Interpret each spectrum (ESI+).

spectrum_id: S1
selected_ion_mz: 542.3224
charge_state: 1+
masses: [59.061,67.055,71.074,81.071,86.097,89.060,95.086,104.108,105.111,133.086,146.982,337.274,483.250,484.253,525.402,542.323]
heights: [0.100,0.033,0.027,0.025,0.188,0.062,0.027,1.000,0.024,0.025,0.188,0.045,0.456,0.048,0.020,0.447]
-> C26H50NNaO7P+; most likely C26H50NO7P as [M+Na]+. No structure assigned. Likely class: Glycerophospholipids. Confidence 0.97. Elutes at 1.4 min.
Peak assignments: 86.097 C5H12N+ | 104.108 C5H14NO+ | 146.982 C2H5NaO4P+ | 337.274 C19H38NaO3+ | 483.250 C23H41NaO7P+ loss of C3H9N | 542.323 C26H50NNaO7P+ precursor

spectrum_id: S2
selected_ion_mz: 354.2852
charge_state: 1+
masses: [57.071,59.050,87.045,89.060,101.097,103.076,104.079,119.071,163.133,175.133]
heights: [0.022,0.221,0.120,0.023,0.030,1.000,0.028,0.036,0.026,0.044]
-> C17H40NO6+; most likely C17H36O6 as [M+NH4]+. No structure assigned. Likely class: Organooxygen compounds. Confidence 0.95. Elutes at 1.4 min.
Peak assignments: 59.050 C3H7O+ | 87.045 C4H7O2+ | 103.076 C5H11O2+ | 175.133 C9H19O3+ loss of C8H21NO3
Structure candidates for C17H36O6 [M+NH4]+, most likely first: CCCCOCCOCCOCOCCOCCOCCCC, p=0.42 | something else, p=0.58

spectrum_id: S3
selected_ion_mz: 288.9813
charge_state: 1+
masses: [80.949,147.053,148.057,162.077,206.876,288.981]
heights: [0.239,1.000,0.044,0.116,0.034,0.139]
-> No annotation. Elutes at 0.8 min.

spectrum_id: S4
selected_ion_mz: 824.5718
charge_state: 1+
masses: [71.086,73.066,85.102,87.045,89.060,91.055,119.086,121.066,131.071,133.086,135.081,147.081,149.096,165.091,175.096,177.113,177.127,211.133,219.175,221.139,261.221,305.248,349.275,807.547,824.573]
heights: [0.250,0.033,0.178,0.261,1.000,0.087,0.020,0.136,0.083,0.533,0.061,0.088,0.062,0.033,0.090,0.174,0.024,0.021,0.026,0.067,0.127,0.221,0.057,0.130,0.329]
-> C42H82NO14+; most likely C42H78O14 as [M+NH4]+. No structure assigned. Confidence 0.91. Elutes at 1.6 min.
Peak assignments: 71.086 C5H11+ | 85.102 C6H13+ | 87.045 C4H7O2+ | 89.060 C4H9O2+ | 91.055 C7H7+ | 121.066 C8H9O+ | 131.071 C6H11O3+ | 133.086 C6H13O3+ | 135.081 C9H11O+ | 147.081 C10H11O+ | 149.096 C10H13O+ | 177.113 C8H17O4+ | 221.139 C10H21O5+ | 305.248 C20H33O2+ | 349.275 C22H37O3+ | 824.573 C42H82NO14+ precursor
Structure candidates for C42H78O14 [M+NH4]+, most likely first: CCCCCCCCCCc1ccc(OCCOCCOCCOCCOCCOCCOCCOCCOCCOCCOCCOCCOCCO)cc1 (in silico), p=0.13 | something else, p=0.87

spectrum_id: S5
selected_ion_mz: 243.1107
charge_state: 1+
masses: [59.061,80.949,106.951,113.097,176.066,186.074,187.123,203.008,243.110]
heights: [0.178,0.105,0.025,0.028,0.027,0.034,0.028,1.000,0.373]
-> Unassigned. Elutes at 0.8 min.

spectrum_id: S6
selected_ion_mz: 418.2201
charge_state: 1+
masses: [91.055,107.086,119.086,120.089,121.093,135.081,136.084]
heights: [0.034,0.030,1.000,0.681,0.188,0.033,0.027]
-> Not annotated. Elutes at 0.9 min.

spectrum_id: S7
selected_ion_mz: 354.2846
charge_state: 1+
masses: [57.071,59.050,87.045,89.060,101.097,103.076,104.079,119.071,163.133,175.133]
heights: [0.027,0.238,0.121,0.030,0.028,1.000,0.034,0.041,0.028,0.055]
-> C17H40NO6+; most likely C17H36O6 as [M+NH4]+. No structure assigned. Likely class: Organooxygen compounds. Confidence 0.95. Elutes at 1.6 min.
Peak assignments: 59.050 C3H7O+ | 87.045 C4H7O2+ | 103.076 C5H11O2+ | 119.071 C5H11O3+ | 175.133 C9H19O3+ loss of C8H21NO3
Structure candidates for C17H36O6 [M+NH4]+, most likely first: CCCCOCCOCCOCOCCOCCOCCCC, p=0.42 | something else, p=0.58

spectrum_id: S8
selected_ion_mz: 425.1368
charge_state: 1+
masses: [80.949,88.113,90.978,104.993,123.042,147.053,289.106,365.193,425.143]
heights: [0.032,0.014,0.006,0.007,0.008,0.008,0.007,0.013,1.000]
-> No confident match or formula. Elutes at 0.8 min.

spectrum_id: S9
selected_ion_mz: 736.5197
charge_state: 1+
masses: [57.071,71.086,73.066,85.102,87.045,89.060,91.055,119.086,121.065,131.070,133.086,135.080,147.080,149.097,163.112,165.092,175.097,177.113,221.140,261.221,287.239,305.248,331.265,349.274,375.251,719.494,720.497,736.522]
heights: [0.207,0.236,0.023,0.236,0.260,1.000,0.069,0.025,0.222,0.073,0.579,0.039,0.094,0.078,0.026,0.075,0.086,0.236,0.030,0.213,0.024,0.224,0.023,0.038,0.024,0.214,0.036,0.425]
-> C38H74NO12+; most likely C38H70O12 as [M+NH4]+. No structure assigned. Likely class: Phenol ethers. Confidence 0.91. Elutes at 1.6 min.
Peak assignments: 57.071 C4H9+ | 71.086 C5H11+ | 85.102 C6H13+ | 87.045 C4H7O2+ | 89.060 C4H9O2+ | 91.055 C7H7+ | 121.065 C8H9O+ | 131.070 C6H11O3+ | 133.086 C6H13O3+ | 147.080 C10H11O+ | 149.097 C10H13O+ | 165.092 C10H13O2+ | 175.097 C8H15O4+ | 177.113 C8H17O4+ | 305.248 C20H33O2+ | 736.522 C38H74NO12+ precursor
Structure candidates for C38H70O12 [M+NH4]+, most likely first: CCCCCCCCCCc1ccc(OCCOCCOCCOCCOCCOCCOCCOCCOCCOCCOCCO)cc1 (in silico), p=0.16 | something else, p=0.84

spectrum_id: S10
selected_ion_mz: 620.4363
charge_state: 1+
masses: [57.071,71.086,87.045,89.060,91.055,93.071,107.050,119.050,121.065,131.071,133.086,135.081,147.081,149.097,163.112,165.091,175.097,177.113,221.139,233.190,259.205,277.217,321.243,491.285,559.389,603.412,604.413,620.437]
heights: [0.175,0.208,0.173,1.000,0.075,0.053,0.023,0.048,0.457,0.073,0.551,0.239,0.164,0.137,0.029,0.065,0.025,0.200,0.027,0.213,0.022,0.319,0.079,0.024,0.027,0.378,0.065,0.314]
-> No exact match. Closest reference: Nonoxynol-9, CCCCCCCCCc1ccc(OCCOCCOCCOCCOCCOCCOCCOCCOCCO)cc1 ([M+NH4]+ 634.4525), shifted by -14.0157 (-CH2). Ion C32H62NO10+, neutral C32H58O10. Suggests one CH2 fewer (demethylated form or lower homolog). The formula is firmer than the structure. Elutes at 1.3 min.
Peak assignments: 57.071 C4H9+ | 71.086 C5H11+ | 87.045 C4H7O2+ | 89.060 C4H9O2+ | 91.055 C7H7+ | 93.071 C7H9+ | 107.050 C7H7O+ | 119.050 C8H7O+ | 121.065 C8H9O+ | 131.071 C6H11O3+ | 133.086 C6H13O3+ | 135.081 C9H11O+ | 147.081 C10H11O+ | 149.097 C10H13O+ | 163.112 C11H15O+ | 165.091 C10H13O2+ | 175.097 C8H15O4+ | 177.113 C8H17O4+ | 221.139 C10H21O5+ | 277.217 C18H29O2+ | 321.243 C20H33O3+ | 603.412 C32H59O10+ loss of NH3 | 620.437 C32H62NO10+ precursor

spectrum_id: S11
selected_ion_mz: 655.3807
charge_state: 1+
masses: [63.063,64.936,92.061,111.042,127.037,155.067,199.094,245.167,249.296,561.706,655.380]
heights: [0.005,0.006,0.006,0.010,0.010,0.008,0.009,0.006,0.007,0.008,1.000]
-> Unknown. Elutes at 1.5 min.

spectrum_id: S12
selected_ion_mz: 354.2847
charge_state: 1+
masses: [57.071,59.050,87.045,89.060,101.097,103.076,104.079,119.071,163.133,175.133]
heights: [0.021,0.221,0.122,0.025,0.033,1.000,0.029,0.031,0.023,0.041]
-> C17H40NO6+; most likely C17H36O6 as [M+NH4]+. No structure assigned. Likely class: Organooxygen compounds. Confidence 0.95. Elutes at 1.3 min.
Peak assignments: 59.050 C3H7O+ | 87.045 C4H7O2+ | 103.076 C5H11O2+ | 175.133 C9H19O3+ loss of C8H21NO3
Structure candidates for C17H36O6 [M+NH4]+, most likely first: CCCCOCCOCCOCOCCOCCOCCCC, p=0.42 | something else, p=0.58

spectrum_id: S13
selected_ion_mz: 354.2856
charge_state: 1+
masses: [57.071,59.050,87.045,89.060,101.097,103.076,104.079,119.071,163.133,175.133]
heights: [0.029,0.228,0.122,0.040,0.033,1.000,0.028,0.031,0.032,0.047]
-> C17H40NO6+; most likely C17H36O6 as [M+NH4]+. No structure assigned. Likely class: Organooxygen compounds. Confidence 0.95. Elutes at 1.0 min.
Peak assignments: 59.050 C3H7O+ | 87.045 C4H7O2+ | 103.076 C5H11O2+ | 175.133 C9H19O3+ loss of C8H21NO3
Structure candidates for C17H36O6 [M+NH4]+, most likely first: CCCCOCCOCCOCOCCOCCOCCCC, p=0.42 | something else, p=0.58

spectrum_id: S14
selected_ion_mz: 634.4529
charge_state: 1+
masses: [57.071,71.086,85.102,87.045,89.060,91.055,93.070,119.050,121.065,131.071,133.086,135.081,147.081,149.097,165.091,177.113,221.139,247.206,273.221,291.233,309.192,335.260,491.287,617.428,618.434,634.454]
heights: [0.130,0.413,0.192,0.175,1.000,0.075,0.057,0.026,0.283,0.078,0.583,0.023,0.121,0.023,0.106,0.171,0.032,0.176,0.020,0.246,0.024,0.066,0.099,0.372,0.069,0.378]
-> Level 2: Nonoxynol-9 | C33H60O10 | [M+NH4]+ | CCCCCCCCCc1ccc(OCCOCCOCCOCCOCCOCCOCCOCCOCCO)cc1. Class: Benzenoids > Phenol ethers. Elutes at 1.5 min.
Peak assignments: 57.071 C4H9+ from *CCCC | 71.086 C5H11+ from *CCCCC | 85.102 C6H13+ from *CCCCCC | 87.045 C4H7O2+ | 89.060 C4H9O2+ from *CCOCCO | 91.055 C7H7+ benzyl/tropylium | 93.070 C7H9+ | 119.050 C8H7O+ | 121.065 C8H9O+ | 131.071 C6H11O3+ | 133.086 C6H13O3+ from *CCOCCOCCO | 135.081 C9H11O+ | 147.081 C10H11O+ | 149.097 C10H13O+ | 165.091 C10H13O2+ | 177.113 C8H17O4+ from *CCOCCOCCOCCO | 221.139 C10H21O5+ from *CCOCCOCCOCCOCCO | 247.206 C17H27O+ from *CCOc1ccc(CCCCCCCCC)cc1 | 291.233 C19H31O2+ from *CCOCCOc1ccc(CCCCCCCCC)cc1 | 335.260 C21H35O3+ from *CCOCCOCCOc1ccc(CCCCCCCCC)cc1 | 491.287 C24H43O10+ from *c1ccc(OCCOCCOCCOCCOCCOCCOCCOCCOCCO)cc1 | 617.428 C33H61O10+ loss of NH3 | 634.454 C33H64NO10+ precursor

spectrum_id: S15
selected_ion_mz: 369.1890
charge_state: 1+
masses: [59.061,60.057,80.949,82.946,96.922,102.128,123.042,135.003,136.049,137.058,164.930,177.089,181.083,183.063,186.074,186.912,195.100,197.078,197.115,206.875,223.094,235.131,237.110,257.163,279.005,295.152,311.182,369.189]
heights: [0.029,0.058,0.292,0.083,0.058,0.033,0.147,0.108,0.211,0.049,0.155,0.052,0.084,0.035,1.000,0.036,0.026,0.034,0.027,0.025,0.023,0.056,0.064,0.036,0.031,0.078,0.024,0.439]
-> Unassigned. Elutes at 0.8 min.

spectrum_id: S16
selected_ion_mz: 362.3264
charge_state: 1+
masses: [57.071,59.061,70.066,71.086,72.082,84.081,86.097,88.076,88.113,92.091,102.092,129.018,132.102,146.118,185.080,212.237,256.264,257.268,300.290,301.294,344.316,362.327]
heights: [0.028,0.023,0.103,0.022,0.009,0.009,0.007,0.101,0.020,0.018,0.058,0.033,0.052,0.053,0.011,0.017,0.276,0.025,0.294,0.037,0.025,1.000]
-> The ion is C20H44NO4+. Likely class: Organonitrogen compounds. Confidence 1.00. Elutes at 1.1 min.
Peak assignments: 57.071 C4H9+ | 70.066 C4H8N+ | 71.086 C5H11+ | 88.076 C4H10NO+ | 88.113 C5H14N+ | 102.092 C5H12NO+ | 132.102 C6H14NO2+ | 146.118 C7H16NO2+ | 256.264 C16H34NO+ loss of C4H10O3 | 300.290 C18H38NO2+ loss of C2H6O2 | 362.327 C20H44NO4+ precursor

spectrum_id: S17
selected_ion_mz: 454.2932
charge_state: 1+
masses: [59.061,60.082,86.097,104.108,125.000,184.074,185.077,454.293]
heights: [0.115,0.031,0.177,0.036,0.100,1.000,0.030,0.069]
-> lysophosphatidylcholine; LPC 13:0; C21H44NO7P; [M+H]+. Branching and the place of the chain on the backbone are not determined. Elutes at 1.1 min.
Peak assignments: 86.097 C5H12N+ | 125.000 C2H6O4P+ | 184.074 C5H15NO4P+ | 454.293 C21H45NO7P+ precursor

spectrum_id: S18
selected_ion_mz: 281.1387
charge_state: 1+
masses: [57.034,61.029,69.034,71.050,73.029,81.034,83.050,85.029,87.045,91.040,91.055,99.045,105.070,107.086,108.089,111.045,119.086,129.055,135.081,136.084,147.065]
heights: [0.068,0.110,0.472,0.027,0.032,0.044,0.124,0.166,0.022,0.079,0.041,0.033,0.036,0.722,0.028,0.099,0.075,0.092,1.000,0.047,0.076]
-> The ion is C15H21O5+. Confidence 1.00. Elutes at 0.9 min.
Peak assignments: 57.034 C3H5O+ | 61.029 C2H5O2+ | 69.034 C4H5O+ | 81.034 C5H5O+ | 83.050 C5H7O+ loss of C10H14O4 | 85.029 C4H5O2+ loss of C11H16O3 | 91.040 C3H7O3+ loss of C12H14O2 | 91.055 C7H7+ loss of C8H14O5 | 107.086 C8H11+ loss of C7H10O5 | 111.045 C6H7O2+ loss of C9H14O3 | 119.086 C9H11+ loss of C6H10O5 | 129.055 C6H9O3+ loss of C9H12O2 | 135.081 C9H11O+ loss of C6H10O4 | 147.065 C6H11O4+ loss of C9H10O
Structure candidates for C15H22O6 [M+H-H2O]+, most likely first: Cc1ccc(C2OC(CO)C(O)C(C(O)CO)O2)cc1C, p=0.27 | Cc1ccc(C2OCC(O)C(C(O)C(O)CO)O2)cc1C, p=0.09 | Cc1ccc(C2OCC(O)C(C(O)C(O)CO)O2)c(C)c1, p=0.07 | something else, p=0.57

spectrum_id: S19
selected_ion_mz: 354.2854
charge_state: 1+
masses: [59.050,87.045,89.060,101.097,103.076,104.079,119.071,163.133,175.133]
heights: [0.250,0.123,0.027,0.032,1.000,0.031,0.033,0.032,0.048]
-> C17H40NO6+; most likely C17H36O6 as [M+NH4]+. No structure assigned. Likely class: Organooxygen compounds. Confidence 0.95. Elutes at 1.1 min.
Peak assignments: 59.050 C3H7O+ | 87.045 C4H7O2+ | 103.076 C5H11O2+ | 175.133 C9H19O3+ loss of C8H21NO3
Structure candidates for C17H36O6 [M+NH4]+, most likely first: CCCCOCCOCCOCOCCOCCOCCCC, p=0.42 | something else, p=0.58

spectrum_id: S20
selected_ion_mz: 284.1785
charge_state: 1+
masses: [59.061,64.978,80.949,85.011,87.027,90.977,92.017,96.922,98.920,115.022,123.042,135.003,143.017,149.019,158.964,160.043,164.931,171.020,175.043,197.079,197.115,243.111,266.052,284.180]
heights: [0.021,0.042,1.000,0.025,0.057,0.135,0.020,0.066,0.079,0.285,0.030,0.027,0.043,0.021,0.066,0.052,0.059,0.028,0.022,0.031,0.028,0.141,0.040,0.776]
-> No confident match or formula. Elutes at 0.8 min.

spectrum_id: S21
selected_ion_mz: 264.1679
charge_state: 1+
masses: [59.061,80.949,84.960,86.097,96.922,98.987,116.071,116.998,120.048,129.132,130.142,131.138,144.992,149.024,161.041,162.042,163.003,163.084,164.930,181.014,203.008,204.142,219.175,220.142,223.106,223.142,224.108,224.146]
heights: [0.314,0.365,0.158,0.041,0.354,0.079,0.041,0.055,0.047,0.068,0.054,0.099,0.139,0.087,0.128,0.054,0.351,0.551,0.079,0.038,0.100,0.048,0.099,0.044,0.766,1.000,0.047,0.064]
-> Unknown. Elutes at 0.8 min.

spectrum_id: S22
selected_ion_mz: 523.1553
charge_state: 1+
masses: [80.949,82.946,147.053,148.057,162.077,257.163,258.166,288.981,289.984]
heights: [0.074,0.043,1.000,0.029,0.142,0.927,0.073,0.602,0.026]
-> Unassigned. Elutes at 0.8 min.

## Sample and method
Organism or sample type: Homo sapiens
Preparation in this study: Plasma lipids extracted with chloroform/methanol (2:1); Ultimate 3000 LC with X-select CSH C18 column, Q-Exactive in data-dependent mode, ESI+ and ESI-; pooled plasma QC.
Sample: method: positive mode (ESI+); material: plasma; extract: chloroform/methanol (2:1)
Dataset: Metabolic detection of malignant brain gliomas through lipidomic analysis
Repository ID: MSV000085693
